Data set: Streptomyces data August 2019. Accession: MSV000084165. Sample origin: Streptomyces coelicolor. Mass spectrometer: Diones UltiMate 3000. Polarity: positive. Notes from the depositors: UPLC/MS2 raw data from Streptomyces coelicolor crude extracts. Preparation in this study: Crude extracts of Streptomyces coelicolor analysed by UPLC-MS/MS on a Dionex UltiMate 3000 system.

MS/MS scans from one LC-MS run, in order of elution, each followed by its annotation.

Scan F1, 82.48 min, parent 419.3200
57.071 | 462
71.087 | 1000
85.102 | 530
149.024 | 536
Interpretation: Unknown.

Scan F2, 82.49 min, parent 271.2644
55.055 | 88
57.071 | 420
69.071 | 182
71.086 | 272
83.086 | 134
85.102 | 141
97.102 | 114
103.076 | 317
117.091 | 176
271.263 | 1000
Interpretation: C17H35O2+; most likely C17H34O2 as [M+H]+. No structure assigned. Likely class: Fatty Acyls.
Structure candidates for C17H34O2 [M+H]+, most likely first: 0.38 Methyl hexadecanoate, CCCCCCCCCCCCCCCC(=O)OC; 0.62 other

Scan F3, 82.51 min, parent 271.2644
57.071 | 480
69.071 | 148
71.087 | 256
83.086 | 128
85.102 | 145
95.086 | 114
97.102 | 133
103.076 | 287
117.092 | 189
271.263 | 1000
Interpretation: Composition C17H35O2+; not identified further. Likely class: Fatty Acyls.

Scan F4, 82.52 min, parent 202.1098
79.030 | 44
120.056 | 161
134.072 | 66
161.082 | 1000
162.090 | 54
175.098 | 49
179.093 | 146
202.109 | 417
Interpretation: Composition C10H12N5+; not identified further.

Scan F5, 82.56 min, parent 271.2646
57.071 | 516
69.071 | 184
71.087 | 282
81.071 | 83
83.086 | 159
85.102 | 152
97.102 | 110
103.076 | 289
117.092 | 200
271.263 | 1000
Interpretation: C17H35O2+; most likely C17H34O2 as [M+H]+. No structure assigned. Likely class: Fatty Acyls.
Structure candidates for C17H34O2 [M+H]+, most likely first: 0.38 Methyl hexadecanoate, CCCCCCCCCCCCCCCC(=O)OC; 0.62 other
